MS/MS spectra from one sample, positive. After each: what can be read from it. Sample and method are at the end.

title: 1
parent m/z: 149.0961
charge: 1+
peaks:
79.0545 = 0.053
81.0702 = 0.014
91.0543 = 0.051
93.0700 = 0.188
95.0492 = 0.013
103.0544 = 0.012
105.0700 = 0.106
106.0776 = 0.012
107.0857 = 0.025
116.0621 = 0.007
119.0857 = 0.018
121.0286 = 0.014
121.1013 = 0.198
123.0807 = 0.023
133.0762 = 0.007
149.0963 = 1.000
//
Ion formula C10H13O+; adduct and structure open. Possibly formed in the source. Estimated probability 1.00. Observed at 672 s.
Peak formulas, by exact mass: 79.0545 C6H7+ (loss of C4H6O); 81.0702 C6H9+ (loss of C4H4O); 91.0543 C7H7+ (loss of C3H6O); 93.0700 C7H9+ (loss of C3H4O); 95.0492 C6H7O+ (loss of C4H6); 103.0544 C8H7+ (loss of C2H6O); 105.0700 C8H9+ (loss of C2H4O); 107.0857 C8H11+ (loss of C2H2O); 119.0857 C9H11+ (loss of CH2O); 123.0807 C8H11O+ (loss of C2H2); 149.0963 precursor

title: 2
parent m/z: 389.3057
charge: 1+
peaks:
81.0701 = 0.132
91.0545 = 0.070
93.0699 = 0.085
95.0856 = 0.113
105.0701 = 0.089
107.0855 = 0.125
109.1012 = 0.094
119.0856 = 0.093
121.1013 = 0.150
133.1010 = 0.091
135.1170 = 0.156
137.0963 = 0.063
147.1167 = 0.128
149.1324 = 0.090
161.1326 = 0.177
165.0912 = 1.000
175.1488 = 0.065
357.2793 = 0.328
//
Ion formula C25H41O3+; adduct and structure open. Likely class: Steroids and steroid derivatives. Estimated probability 0.99. Observed at 672 s.
Peak formulas, by exact mass: 81.0701 C6H9+; 91.0545 C7H7+; 93.0699 C7H9+; 95.0856 C7H11+; 105.0701 C8H9+; 107.0855 C8H11+; 109.1012 C8H13+; 119.0856 C9H11+; 133.1010 C10H13+; 137.0963 C9H13O+; 147.1167 C11H15+; 149.1324 C11H17+; 161.1326 C12H17+; 165.0912 C10H13O2+; 175.1488 C13H19+; 357.2793 C24H37O2+ (loss of CH4O)
Chance of each structure for C25H40O3 [M+H]+: COC1CCC2(C)C(=CCC3C2CCC2(C)C(C(C)CCC(=O)O)CCC32)C1, p=22%; COC(=O)CCC(C)C1CCC2C3CC=C4CC(O)CCC4(C)C3CCC12C, p=9%; COC1CC2C3CCC(C(C)COC(C)=O)C3(C)CCC2C2(C)CCC3CC312, p=7%; COC1CC2C3CCC(C(C)CCC(=O)O)C3(C)CCC2C2(C)CCC3CC312, p=4%; not listed, p=58%

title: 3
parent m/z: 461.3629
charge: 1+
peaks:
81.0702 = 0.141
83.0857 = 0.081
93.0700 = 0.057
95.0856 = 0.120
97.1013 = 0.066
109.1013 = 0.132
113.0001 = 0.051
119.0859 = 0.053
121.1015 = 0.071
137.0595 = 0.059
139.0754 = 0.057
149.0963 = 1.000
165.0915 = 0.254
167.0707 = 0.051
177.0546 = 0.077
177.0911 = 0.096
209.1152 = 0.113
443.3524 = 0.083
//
Tentative composition C29H49O4+. Estimated probability 0.82. Observed at 673 s.
Peak formulas, by exact mass: 81.0702 C6H9+; 83.0857 C6H11+; 93.0700 C7H9+; 95.0856 C7H11+; 97.1013 C7H13+; 109.1013 C8H13+; 119.0859 C9H11+; 137.0595 C8H9O2+; 139.0754 C8H11O2+; 149.0963 C10H13O+; 165.0915 C10H13O2+; 167.0707 C9H11O3+; 177.0546 C10H9O3+; 177.0911 C11H13O2+; 443.3524 C29H47O3+ (loss of H2O)

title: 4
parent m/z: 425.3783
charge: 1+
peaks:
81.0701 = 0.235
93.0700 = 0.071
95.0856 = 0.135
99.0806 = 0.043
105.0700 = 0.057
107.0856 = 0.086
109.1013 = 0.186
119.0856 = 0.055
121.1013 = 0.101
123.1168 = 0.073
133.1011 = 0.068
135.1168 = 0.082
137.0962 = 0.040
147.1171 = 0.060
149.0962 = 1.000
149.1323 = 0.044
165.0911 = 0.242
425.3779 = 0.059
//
Ion formula C30H49O+; adduct and structure open. Estimated probability 1.00. Observed at 673 s.
Peak formulas, by exact mass: 81.0701 C6H9+; 93.0700 C7H9+; 95.0856 C7H11+; 99.0806 C6H11O+; 105.0700 C8H9+; 107.0856 C8H11+; 109.1013 C8H13+; 119.0856 C9H11+; 123.1168 C9H15+; 133.1011 C10H13+; 137.0962 C9H13O+; 147.1171 C11H15+; 149.0962 C10H13O+; 149.1323 C11H17+; 425.3779 precursor
Chance of each structure for C30H48O [M+H]+: Lupenone, C=C(C)C1CCC2(C)CCC3(C)C(CCC4C5(C)CCC(=O)C(C)(C)C5CCC43C)C12, p=15%; not listed, p=85%

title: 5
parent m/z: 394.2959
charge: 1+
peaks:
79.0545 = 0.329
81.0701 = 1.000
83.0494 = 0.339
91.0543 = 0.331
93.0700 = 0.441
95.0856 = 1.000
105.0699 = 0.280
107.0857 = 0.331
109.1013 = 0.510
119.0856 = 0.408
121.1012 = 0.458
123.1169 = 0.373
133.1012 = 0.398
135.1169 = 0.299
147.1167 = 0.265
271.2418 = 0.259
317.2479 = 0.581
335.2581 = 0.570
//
Ion formula C23H40NO4+; adduct and structure open. Estimated probability 1.00. Observed at 675 s.
Peak formulas, by exact mass: 79.0545 C6H7+; 81.0701 C6H9+; 83.0494 C5H7O+; 91.0543 C7H7+; 93.0700 C7H9+; 95.0856 C7H11+; 105.0699 C8H9+; 107.0857 C8H11+; 109.1013 C8H13+; 119.0856 C9H11+; 123.1169 C9H15+; 133.1012 C10H13+; 147.1167 C11H15+; 271.2418 C20H31+ (loss of C3H9NO4); 317.2479 C21H33O2+ (loss of C2H7NO2); 335.2581 C21H35O3+ (loss of C2H5NO)

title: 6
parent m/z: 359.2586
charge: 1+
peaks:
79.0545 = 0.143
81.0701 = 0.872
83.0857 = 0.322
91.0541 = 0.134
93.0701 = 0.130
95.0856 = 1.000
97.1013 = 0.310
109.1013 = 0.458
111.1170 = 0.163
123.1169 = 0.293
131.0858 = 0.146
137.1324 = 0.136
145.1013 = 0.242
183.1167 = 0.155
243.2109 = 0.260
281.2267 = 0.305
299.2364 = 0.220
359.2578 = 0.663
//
Ion formula C23H35O3+; adduct and structure open. Estimated probability 1.00. Observed at 676 s.
Peak formulas, by exact mass: 79.0545 C6H7+; 81.0701 C6H9+; 83.0857 C6H11+; 91.0541 C7H7+; 93.0701 C7H9+; 95.0856 C7H11+; 97.1013 C7H13+; 109.1013 C8H13+; 111.1170 C8H15+; 123.1169 C9H15+; 131.0858 C10H11+; 137.1324 C10H17+; 145.1013 C11H13+; 183.1167 C14H15+ (loss of C9H20O3); 243.2109 C18H27+ (loss of C5H8O3); 281.2267 C21H29+ (loss of C2H6O3); 299.2364 C21H31O+ (loss of C2H4O2); 359.2578 precursor

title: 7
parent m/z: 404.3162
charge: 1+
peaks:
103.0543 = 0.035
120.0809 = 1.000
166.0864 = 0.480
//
[M+H]+, C25H41NO3, CCCCCCCCCCCCCCCC(=O)NC(Cc1ccccc1)C(=O)O, Phe-C16:0 [level 2] Alternative with the same formula: FA 16:0 amide of phenylalanine. Observed at 677 s.
Peak formulas, by exact mass: 103.0543 C8H7+; 120.0809 C8H10N+; 166.0864 C9H12NO2+

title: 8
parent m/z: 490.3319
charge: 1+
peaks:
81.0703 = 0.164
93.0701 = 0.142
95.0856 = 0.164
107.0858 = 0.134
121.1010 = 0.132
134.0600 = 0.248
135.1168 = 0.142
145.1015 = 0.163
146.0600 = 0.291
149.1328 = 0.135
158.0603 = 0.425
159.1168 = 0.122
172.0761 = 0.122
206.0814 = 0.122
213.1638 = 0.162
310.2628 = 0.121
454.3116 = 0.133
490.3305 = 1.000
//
Tentative composition C32H44NO3+. Estimated probability 0.70. Observed at 677 s.
Peak formulas, by exact mass: 81.0703 C6H9+; 93.0701 C7H9+; 95.0856 C7H11+; 107.0858 C8H11+; 134.0600 C8H8NO+; 145.1015 C11H13+; 146.0600 C9H8NO+; 149.1328 C11H17+; 158.0603 C10H8NO+; 159.1168 C12H15+; 172.0761 C11H10NO+; 206.0814 C11H12NO3+; 213.1638 C16H21+; 454.3116 C32H40NO+ (loss of 2 H2O); 490.3305 precursor

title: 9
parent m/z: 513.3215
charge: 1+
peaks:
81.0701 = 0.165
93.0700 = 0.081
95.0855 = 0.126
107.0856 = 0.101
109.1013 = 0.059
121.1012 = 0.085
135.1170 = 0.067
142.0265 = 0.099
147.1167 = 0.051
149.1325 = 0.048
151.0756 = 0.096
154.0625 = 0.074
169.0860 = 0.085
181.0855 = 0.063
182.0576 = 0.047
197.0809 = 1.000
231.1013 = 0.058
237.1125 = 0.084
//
Tentative composition C31H45O6+. Estimated probability 0.69. Observed at 678 s.
Peak formulas, by exact mass: 81.0701 C6H9+; 93.0700 C7H9+; 95.0855 C7H11+; 107.0856 C8H11+; 109.1013 C8H13+; 147.1167 C11H15+; 149.1325 C11H17+; 151.0756 C9H11O2+; 169.0860 C9H13O3+; 181.0855 C10H13O3+; 197.0809 C10H13O4+; 231.1013 C14H15O3+; 237.1125 C13H17O4+

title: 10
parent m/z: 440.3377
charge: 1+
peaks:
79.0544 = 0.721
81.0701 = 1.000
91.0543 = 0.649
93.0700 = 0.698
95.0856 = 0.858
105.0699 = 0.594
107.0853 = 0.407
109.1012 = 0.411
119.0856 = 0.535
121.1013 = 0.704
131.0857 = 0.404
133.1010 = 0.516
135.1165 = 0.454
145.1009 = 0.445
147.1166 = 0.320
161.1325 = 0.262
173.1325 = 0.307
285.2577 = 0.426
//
Tentative composition C25H46NO5+. Estimated probability 0.80. Observed at 679 s.
Peak formulas, by exact mass: 79.0544 C6H7+; 81.0701 C6H9+; 91.0543 C7H7+; 93.0700 C7H9+; 95.0856 C7H11+; 105.0699 C8H9+; 107.0853 C8H11+; 109.1012 C8H13+; 119.0856 C9H11+; 131.0857 C10H11+; 133.1010 C10H13+; 145.1009 C11H13+; 147.1166 C11H15+; 161.1325 C12H17+; 173.1325 C13H17+

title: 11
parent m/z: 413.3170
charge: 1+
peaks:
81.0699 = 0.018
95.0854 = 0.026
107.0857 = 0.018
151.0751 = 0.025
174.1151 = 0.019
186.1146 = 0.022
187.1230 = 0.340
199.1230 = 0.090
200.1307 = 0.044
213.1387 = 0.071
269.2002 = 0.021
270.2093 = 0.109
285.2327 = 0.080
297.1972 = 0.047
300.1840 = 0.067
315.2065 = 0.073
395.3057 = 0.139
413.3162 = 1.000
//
Tentative composition C26H41N2O2+. Estimated probability 0.69. Observed at 682 s.
Peak formulas, by exact mass: 81.0699 C6H9+; 95.0854 C7H11+; 107.0857 C8H11+; 151.0751 C9H11O2+; 187.1230 C12H15N2+; 199.1230 C13H15N2+; 200.1307 C13H16N2+•; 213.1387 C14H17N2+; 270.2093 C18H26N2+•; 285.2327 C19H29N2+ (loss of C7H12O2); 297.1972 C19H25N2O+ (loss of C7H16O); 300.1840 C18H24N2O2+•; 315.2065 C19H27N2O2+ (loss of C7H14); 395.3057 C26H39N2O+ (loss of H2O); 413.3162 precursor

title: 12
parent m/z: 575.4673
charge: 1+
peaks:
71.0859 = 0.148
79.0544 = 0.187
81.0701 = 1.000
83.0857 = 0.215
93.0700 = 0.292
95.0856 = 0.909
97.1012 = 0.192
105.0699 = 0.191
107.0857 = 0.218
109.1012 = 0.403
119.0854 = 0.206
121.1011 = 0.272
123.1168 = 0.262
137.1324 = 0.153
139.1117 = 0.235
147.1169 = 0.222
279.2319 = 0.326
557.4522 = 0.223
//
Tentative composition C36H63O5+. Estimated probability 0.78. Observed at 682 s.
Peak formulas, by exact mass: 71.0859 C5H11+; 79.0544 C6H7+; 81.0701 C6H9+; 83.0857 C6H11+; 93.0700 C7H9+; 95.0856 C7H11+; 97.1012 C7H13+; 105.0699 C8H9+; 107.0857 C8H11+; 109.1012 C8H13+; 119.0854 C9H11+; 123.1168 C9H15+; 137.1324 C10H17+; 139.1117 C9H15O+; 147.1169 C11H15+; 279.2319 C18H31O2+

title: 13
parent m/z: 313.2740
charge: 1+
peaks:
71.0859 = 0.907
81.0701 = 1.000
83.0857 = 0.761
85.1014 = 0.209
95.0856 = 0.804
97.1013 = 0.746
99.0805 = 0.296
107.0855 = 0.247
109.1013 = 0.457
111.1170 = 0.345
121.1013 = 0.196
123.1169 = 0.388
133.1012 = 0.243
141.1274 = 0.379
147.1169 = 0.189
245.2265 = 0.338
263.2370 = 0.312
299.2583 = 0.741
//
Ion formula C19H37O3+; adduct and structure open. Estimated probability 1.00. Observed at 683 s.
Peak formulas, by exact mass: 71.0859 C5H11+; 81.0701 C6H9+; 83.0857 C6H11+; 85.1014 C6H13+; 95.0856 C7H11+; 97.1013 C7H13+; 99.0805 C6H11O+; 107.0855 C8H11+; 109.1013 C8H13+; 111.1170 C8H15+; 123.1169 C9H15+ (loss of C10H22O3); 133.1012 C10H13+ (loss of C9H24O3); 141.1274 C9H17O+ (loss of C10H20O2); 147.1169 C11H15+ (loss of C8H22O3); 245.2265 C18H29+ (loss of CH8O3); 263.2370 C18H31O+ (loss of CH6O2); 299.2583 C18H35O3+ (loss of CH2)

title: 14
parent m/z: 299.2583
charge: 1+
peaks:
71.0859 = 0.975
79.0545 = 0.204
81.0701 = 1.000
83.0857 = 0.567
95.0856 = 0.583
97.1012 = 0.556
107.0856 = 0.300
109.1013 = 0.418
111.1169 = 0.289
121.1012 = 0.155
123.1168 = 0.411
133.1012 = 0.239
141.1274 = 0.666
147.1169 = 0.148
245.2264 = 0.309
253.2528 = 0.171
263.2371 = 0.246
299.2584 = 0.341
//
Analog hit: FA 18:2 | [M+H]+ | delta +18.0106 | +H2O. Ion formula C18H35O3+. Likely change: water added: a hydrated form, or a less dehydrated ion of the same compound. The scaffold is a hypothesis. Possibly an in-source product of scan 13. Observed at 685 s.
Peak formulas, by exact mass: 71.0859 C5H11+; 81.0701 C6H9+; 83.0857 C6H11+; 95.0856 C7H11+; 97.1012 C7H13+; 107.0856 C8H11+ (loss of C10H24O3); 109.1013 C8H13+ (loss of C10H22O3); 111.1169 C8H15+ (loss of C10H20O3); 123.1168 C9H15+ (loss of C9H20O3); 133.1012 C10H13+ (loss of C8H22O3); 141.1274 C9H17O+ (loss of C9H18O2); 147.1169 C11H15+ (loss of C7H20O3); 245.2264 C18H29+ (loss of 3 H2O); 263.2371 C18H31O+ (loss of 2 H2O); 299.2584 precursor

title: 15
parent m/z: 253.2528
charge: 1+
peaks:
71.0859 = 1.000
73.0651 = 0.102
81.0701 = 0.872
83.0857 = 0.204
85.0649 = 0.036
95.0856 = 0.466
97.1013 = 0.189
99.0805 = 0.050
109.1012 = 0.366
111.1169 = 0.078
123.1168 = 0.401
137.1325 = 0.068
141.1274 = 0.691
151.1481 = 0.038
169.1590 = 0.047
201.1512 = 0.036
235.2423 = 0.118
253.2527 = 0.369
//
Ion formula C17H33O+; adduct and structure open. Likely class: Fatty Acyls. Estimated probability 1.00. Observed at 685 s.
Peak formulas, by exact mass: 71.0859 C5H11+ (loss of C12H22O); 73.0651 C4H9O+ (loss of C13H24); 81.0701 C6H9+ (loss of C11H24O); 83.0857 C6H11+ (loss of C11H22O); 95.0856 C7H11+ (loss of C10H22O); 97.1013 C7H13+ (loss of C10H20O); 99.0805 C6H11O+ (loss of C11H22); 109.1012 C8H13+ (loss of C9H20O); 111.1169 C8H15+ (loss of C9H18O); 123.1168 C9H15+ (loss of C8H18O); 137.1325 C10H17+ (loss of C7H16O); 141.1274 C9H17O+ (loss of C8H16); 169.1590 C11H21O+ (loss of C6H12); 235.2423 C17H31+ (loss of H2O); 253.2527 precursor

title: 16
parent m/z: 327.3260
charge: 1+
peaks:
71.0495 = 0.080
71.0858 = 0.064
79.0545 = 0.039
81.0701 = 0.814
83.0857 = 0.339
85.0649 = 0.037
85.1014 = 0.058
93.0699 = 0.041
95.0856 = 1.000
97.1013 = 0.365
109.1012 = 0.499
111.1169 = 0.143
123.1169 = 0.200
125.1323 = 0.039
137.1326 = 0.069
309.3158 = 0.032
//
Likely formula C21H42O2 ([M+H]+, ion C21H43O2+). Estimated probability 0.86. Observed at 686 s.
Peak formulas, by exact mass: 71.0495 C4H7O+; 71.0858 C5H11+; 81.0701 C6H9+; 83.0857 C6H11+; 85.1014 C6H13+; 93.0699 C7H9+; 95.0856 C7H11+; 97.1013 C7H13+; 109.1012 C8H13+; 111.1169 C8H15+; 123.1169 C9H15+; 137.1326 C10H17+ (loss of C11H26O2)
Chance of each structure for C21H42O2 [M+H]+: henicos-12-ene-1,2-diol, CCCCCCCCC=CCCCCCCCCCC(O)CO, p=7%; 10-hydroxyhenicosan-2-one, CCCCCCCCCCCC(O)CCCCCCCC(C)=O, p=3%; not listed, p=90%

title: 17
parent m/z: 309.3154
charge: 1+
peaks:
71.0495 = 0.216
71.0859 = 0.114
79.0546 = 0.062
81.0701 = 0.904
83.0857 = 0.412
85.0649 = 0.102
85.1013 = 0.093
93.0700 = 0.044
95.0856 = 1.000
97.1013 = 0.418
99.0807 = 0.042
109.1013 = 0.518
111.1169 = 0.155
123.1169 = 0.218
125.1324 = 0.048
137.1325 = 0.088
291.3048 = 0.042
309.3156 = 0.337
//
Ion formula C21H41O+; adduct and structure open. Estimated probability 0.99. Observed at 686 s.
Peak formulas, by exact mass: 71.0495 C4H7O+; 71.0859 C5H11+; 79.0546 C6H7+; 81.0701 C6H9+; 83.0857 C6H11+; 85.0649 C5H9O+; 85.1013 C6H13+; 93.0700 C7H9+; 95.0856 C7H11+; 97.1013 C7H13+; 99.0807 C6H11O+; 109.1013 C8H13+; 111.1169 C8H15+ (loss of C13H26O); 123.1169 C9H15+ (loss of C12H26O); 125.1324 C9H17+ (loss of C12H24O); 137.1325 C10H17+ (loss of C11H24O); 291.3048 C21H39+ (loss of H2O); 309.3156 precursor
Chance of each structure for C21H40O [M+H]+: henicos-6-en-2-one, CCCCCCCCCCCCCCC=CCCCC(C)=O, p=9%; henicos-6-en-11-one, CCCCCC=CCCCC(=O)CCCCCCCCCC, p=4%; not listed, p=87%

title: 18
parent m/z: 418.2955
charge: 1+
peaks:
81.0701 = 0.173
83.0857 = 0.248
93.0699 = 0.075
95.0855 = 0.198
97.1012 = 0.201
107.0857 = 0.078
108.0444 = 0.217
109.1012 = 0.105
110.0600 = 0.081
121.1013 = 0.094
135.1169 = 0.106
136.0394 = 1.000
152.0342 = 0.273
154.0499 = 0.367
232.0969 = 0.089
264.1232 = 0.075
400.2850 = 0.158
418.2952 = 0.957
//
Ion formula C25H40NO4+; adduct and structure open. Likely class: Benzene and substituted derivatives. Estimated probability 1.00. Observed at 686 s.
Peak formulas, by exact mass: 81.0701 C6H9+; 83.0857 C6H11+; 93.0699 C7H9+; 95.0855 C7H11+; 97.1012 C7H13+; 107.0857 C8H11+; 108.0444 C6H6NO+; 109.1012 C8H13+; 110.0600 C6H8NO+; 136.0394 C7H6NO2+; 152.0342 C7H6NO3+; 154.0499 C7H8NO3+; 232.0969 C13H14NO3+ (loss of C12H26O); 264.1232 C14H18NO4+ (loss of C11H22); 400.2850 C25H38NO3+ (loss of H2O); 418.2952 precursor

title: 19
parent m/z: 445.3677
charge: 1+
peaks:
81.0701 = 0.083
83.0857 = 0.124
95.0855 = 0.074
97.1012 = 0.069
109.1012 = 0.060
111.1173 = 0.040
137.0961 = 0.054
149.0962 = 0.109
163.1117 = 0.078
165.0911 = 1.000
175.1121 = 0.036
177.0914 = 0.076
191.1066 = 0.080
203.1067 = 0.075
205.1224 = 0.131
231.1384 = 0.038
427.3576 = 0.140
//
Ion formula C29H49O3+; adduct and structure open. Likely class: Prenol lipids. Estimated probability 1.00. Observed at 687 s.
Peak formulas, by exact mass: 81.0701 C6H9+; 83.0857 C6H11+; 95.0855 C7H11+; 97.1012 C7H13+; 109.1012 C8H13+; 111.1173 C8H15+; 137.0961 C9H13O+; 149.0962 C10H13O+; 163.1117 C11H15O+; 165.0911 C10H13O2+; 177.0914 C11H13O2+; 191.1066 C12H15O2+; 203.1067 C13H15O2+; 205.1224 C13H17O2+; 427.3576 C29H47O2+ (loss of H2O)

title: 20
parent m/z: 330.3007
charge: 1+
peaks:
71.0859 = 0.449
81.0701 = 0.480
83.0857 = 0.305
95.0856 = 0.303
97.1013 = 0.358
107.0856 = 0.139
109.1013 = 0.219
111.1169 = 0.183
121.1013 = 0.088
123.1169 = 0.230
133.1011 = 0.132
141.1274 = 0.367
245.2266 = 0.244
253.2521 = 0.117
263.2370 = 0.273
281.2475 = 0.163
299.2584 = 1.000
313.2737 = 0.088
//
Ion formula C19H40NO3+; adduct and structure open. Estimated probability 1.00. Observed at 687 s.
Peak formulas, by exact mass: 71.0859 C5H11+; 81.0701 C6H9+; 83.0857 C6H11+; 95.0856 C7H11+; 97.1013 C7H13+; 107.0856 C8H11+; 109.1013 C8H13+; 111.1169 C8H15+; 123.1169 C9H15+; 133.1011 C10H13+ (loss of C9H27NO3); 141.1274 C9H17O+ (loss of C10H23NO2); 245.2266 C18H29+ (loss of CH11NO3); 253.2521 C17H33O+ (loss of C2H7NO2); 263.2370 C18H31O+ (loss of CH9NO2); 281.2475 C18H33O2+ (loss of CH7NO); 299.2584 C18H35O3+ (loss of CH5N); 313.2737 C19H37O3+ (loss of NH3)

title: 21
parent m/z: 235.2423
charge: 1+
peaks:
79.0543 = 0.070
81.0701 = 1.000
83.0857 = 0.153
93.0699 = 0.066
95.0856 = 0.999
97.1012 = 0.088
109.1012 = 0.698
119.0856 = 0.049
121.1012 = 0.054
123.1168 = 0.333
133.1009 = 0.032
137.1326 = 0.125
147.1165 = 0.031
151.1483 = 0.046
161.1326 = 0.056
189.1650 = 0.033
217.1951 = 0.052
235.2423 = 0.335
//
Ion formula C17H31+; adduct and structure open. Estimated probability 1.00. Observed at 687 s.
Peak formulas, by exact mass: 79.0543 C6H7+ (loss of C11H24); 81.0701 C6H9+ (loss of C11H22); 83.0857 C6H11+ (loss of C11H20); 93.0699 C7H9+ (loss of C10H22); 95.0856 C7H11+ (loss of C10H20); 97.1012 C7H13+ (loss of C10H18); 109.1012 C8H13+ (loss of C9H18); 123.1168 C9H15+ (loss of C8H16); 137.1326 C10H17+ (loss of C7H14); 151.1483 C11H19+ (loss of C6H12); 235.2423 precursor
Chance of each structure: heptadeca-8,10-dien-7-ol, CCCCCCC=CC=CC(O)CCCCCC as [M+H-H2O]+, p=7%; heptadeca-9,11-dien-8-ol, CCCCCC=CC=CC(O)CCCCCCC as [M+H-H2O]+, p=7%; heptadeca-7,9-dien-6-ol, CCCCCCCC=CC=CC(O)CCCCC as [M+H-H2O]+, p=7%; 3Z,6Z,9Z-Heptadecatriene, CCC=CCC=CCC=CCCCCCCC as [M+H]+, p=7%; not listed, p=72%

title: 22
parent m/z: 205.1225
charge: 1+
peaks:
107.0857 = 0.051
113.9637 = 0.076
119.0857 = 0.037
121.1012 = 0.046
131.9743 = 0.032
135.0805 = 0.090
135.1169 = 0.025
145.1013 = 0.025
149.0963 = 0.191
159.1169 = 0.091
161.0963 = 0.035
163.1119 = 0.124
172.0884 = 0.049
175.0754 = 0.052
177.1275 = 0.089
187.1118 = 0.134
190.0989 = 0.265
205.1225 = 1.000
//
Ion formula C13H17O2+; adduct and structure open. Estimated probability 1.00. Observed at 689 s.
Peak formulas, by exact mass: 107.0857 C8H11+ (loss of C5H6O2); 119.0857 C9H11+ (loss of C4H6O2); 135.0805 C9H11O+ (loss of C4H6O); 145.1013 C11H13+ (loss of C2H4O2); 149.0963 C10H13O+ (loss of C3H4O); 159.1169 C12H15+ (loss of CH2O2); 161.0963 C11H13O+ (loss of C2H4O); 163.1119 C11H15O+ (loss of C2H2O); 172.0884 C12H12O+•; 175.0754 C11H11O2+ (loss of C2H6); 177.1275 C12H17O+ (loss of CO); 187.1118 C13H15O+ (loss of H2O); 190.0989 C12H14O2+•; 205.1225 precursor

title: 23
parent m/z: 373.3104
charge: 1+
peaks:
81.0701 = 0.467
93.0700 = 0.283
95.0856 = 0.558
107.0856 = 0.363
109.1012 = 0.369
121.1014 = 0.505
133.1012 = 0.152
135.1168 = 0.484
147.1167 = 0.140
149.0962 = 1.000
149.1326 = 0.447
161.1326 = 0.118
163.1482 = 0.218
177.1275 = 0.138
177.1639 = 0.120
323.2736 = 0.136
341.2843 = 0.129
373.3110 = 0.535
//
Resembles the [M+H-H2O]+ spectrum of Lithocholic acid (CC(CCC(=O)O)C1CCC2C3CCC4CC(O)CCC4(C)C3CCC12C, m/z 359.2945); the precursor differs by +CH2. Ion formula C25H41O2+. Most simply one more CH2 (methylated form or homolog), position undetermined. The link is tentative. Observed at 689 s.
Peak formulas, by exact mass: 81.0701 C6H9+; 93.0700 C7H9+; 95.0856 C7H11+; 107.0856 C8H11+; 109.1012 C8H13+; 133.1012 C10H13+; 147.1167 C11H15+; 149.0962 C10H13O+; 149.1326 C11H17+; 161.1326 C12H17+; 163.1482 C12H19+; 177.1275 C12H17O+ (loss of C13H24O); 177.1639 C13H21+ (loss of C12H20O2); 323.2736 C24H35+ (loss of CH6O2); 373.3110 precursor

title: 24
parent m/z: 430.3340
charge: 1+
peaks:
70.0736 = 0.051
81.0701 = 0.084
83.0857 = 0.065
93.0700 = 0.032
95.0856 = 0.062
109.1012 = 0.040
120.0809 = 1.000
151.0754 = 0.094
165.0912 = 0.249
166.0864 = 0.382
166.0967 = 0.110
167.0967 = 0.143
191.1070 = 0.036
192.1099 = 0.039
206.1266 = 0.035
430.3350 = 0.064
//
Likely formula C27H43NO3 ([M+H]+, ion C27H44NO3+). Likely class: Carboxylic acids and derivatives. Estimated probability 0.96. Observed at 693 s.
Peak formulas, by exact mass: 81.0701 C6H9+; 83.0857 C6H11+; 95.0856 C7H11+; 109.1012 C8H13+; 120.0809 C8H10N+; 151.0754 C9H11O2+; 165.0912 C10H13O2+; 166.0864 C9H12NO2+; 430.3350 precursor

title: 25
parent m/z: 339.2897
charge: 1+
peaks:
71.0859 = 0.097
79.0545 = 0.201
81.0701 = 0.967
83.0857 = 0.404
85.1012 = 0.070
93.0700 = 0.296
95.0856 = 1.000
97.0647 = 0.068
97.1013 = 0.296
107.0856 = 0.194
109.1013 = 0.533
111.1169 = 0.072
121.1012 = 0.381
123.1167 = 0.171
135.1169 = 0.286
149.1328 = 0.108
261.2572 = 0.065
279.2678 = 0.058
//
Likely formula C21H40O4 ([M+H-H2O]+, ion C21H39O3+). Likely class: Glycerolipids. Estimated probability 0.95. Observed at 693 s.
Peak formulas, by exact mass: 71.0859 C5H11+; 79.0545 C6H7+; 81.0701 C6H9+; 83.0857 C6H11+; 85.1012 C6H13+; 93.0700 C7H9+; 95.0856 C7H11+; 97.0647 C6H9O+; 97.1013 C7H13+; 107.0856 C8H11+; 109.1013 C8H13+; 111.1169 C8H15+; 123.1167 C9H15+; 149.1328 C11H17+ (loss of C10H22O3); 261.2572 C19H33+ (loss of C2H6O3); 279.2678 C19H35O+ (loss of C2H4O2)

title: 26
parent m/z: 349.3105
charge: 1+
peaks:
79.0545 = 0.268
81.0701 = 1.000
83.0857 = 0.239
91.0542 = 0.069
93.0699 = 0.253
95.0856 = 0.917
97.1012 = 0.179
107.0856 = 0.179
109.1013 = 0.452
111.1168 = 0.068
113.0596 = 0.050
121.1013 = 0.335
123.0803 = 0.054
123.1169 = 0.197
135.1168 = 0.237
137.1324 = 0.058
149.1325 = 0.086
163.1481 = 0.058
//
Ion formula C23H41O2+; adduct and structure open. Estimated probability 0.99. Observed at 695 s.
Peak formulas, by exact mass: 79.0545 C6H7+; 81.0701 C6H9+; 83.0857 C6H11+; 91.0542 C7H7+; 93.0699 C7H9+; 95.0856 C7H11+; 97.1012 C7H13+; 107.0856 C8H11+; 109.1013 C8H13+; 111.1168 C8H15+; 113.0596 C6H9O2+; 123.0803 C8H11O+; 123.1169 C9H15+; 137.1324 C10H17+; 149.1325 C11H17+; 163.1481 C12H19+ (loss of C11H22O2)

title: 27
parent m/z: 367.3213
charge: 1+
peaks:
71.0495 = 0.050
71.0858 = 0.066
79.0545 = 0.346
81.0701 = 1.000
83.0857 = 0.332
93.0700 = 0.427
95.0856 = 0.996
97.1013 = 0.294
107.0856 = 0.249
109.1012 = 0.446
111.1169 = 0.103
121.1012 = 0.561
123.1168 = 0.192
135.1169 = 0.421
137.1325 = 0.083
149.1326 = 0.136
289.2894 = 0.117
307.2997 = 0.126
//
Ion formula C23H43O3+; adduct and structure open. Estimated probability 0.99. Observed at 696 s.
Peak formulas, by exact mass: 71.0495 C4H7O+; 71.0858 C5H11+; 79.0545 C6H7+; 81.0701 C6H9+; 83.0857 C6H11+; 93.0700 C7H9+; 95.0856 C7H11+; 97.1013 C7H13+; 107.0856 C8H11+; 109.1012 C8H13+; 111.1169 C8H15+; 123.1168 C9H15+; 137.1325 C10H17+; 149.1326 C11H17+; 289.2894 C21H37+ (loss of C2H6O3); 307.2997 C21H39O+ (loss of C2H4O2)

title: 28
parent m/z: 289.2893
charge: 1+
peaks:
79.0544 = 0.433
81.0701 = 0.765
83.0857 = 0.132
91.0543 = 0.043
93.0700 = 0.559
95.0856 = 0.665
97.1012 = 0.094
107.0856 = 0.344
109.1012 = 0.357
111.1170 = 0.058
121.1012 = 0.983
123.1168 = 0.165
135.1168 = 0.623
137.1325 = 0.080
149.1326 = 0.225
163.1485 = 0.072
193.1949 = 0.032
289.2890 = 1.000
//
Ion formula C21H37+; adduct and structure open. Estimated probability 1.00. Observed at 696 s.
Peak formulas, by exact mass: 79.0544 C6H7+; 81.0701 C6H9+; 83.0857 C6H11+; 91.0543 C7H7+ (loss of C14H30); 93.0700 C7H9+ (loss of C14H28); 95.0856 C7H11+ (loss of C14H26); 97.1012 C7H13+ (loss of C14H24); 107.0856 C8H11+ (loss of C13H26); 109.1012 C8H13+ (loss of C13H24); 111.1170 C8H15+ (loss of C13H22); 123.1168 C9H15+ (loss of C12H22); 137.1325 C10H17+ (loss of C11H20); 149.1326 C11H17+ (loss of C10H20); 163.1485 C12H19+ (loss of C9H18); 289.2890 precursor

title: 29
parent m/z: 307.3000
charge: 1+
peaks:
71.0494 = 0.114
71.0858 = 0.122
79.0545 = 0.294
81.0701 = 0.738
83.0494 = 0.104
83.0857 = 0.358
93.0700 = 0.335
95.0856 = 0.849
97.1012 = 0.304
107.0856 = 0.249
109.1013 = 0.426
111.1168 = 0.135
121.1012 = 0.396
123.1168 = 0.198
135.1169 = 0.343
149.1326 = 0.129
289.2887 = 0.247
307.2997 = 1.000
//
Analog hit: FA 18:1 | [M+H-H2O]+ | delta +42.0470 | +C3H6. Ion formula C21H39O+. Suggests C3H6 more (longer chain). The scaffold is a hypothesis. Observed at 696 s.
Peak formulas, by exact mass: 71.0494 C4H7O+; 71.0858 C5H11+; 79.0545 C6H7+; 81.0701 C6H9+; 83.0857 C6H11+; 93.0700 C7H9+; 95.0856 C7H11+; 97.1012 C7H13+; 107.0856 C8H11+; 109.1013 C8H13+ (loss of C13H26O); 111.1168 C8H15+ (loss of C13H24O); 123.1168 C9H15+ (loss of C12H24O); 149.1326 C11H17+ (loss of C10H22O); 289.2887 C21H37+ (loss of H2O); 307.2997 precursor

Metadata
Listed for the study as a whole: Homo sapiens, Solanum lycopersicum
Mass spectrometer: Q Exactive
Study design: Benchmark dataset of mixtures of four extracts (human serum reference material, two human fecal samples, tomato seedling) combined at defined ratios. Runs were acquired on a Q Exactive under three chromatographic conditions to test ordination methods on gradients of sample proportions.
Material: mixture of extracts
Group: mixture percent fecal 1_fecal 2_tomato_serum: 50_50_0_0
Method: C18-polar chromatography, positive mode, Q Exactive
Extract: 70/30 methanol/water, SPE
Dataset: Gradient benchmark dataset for ordination methods (q-Orbitrap data only)
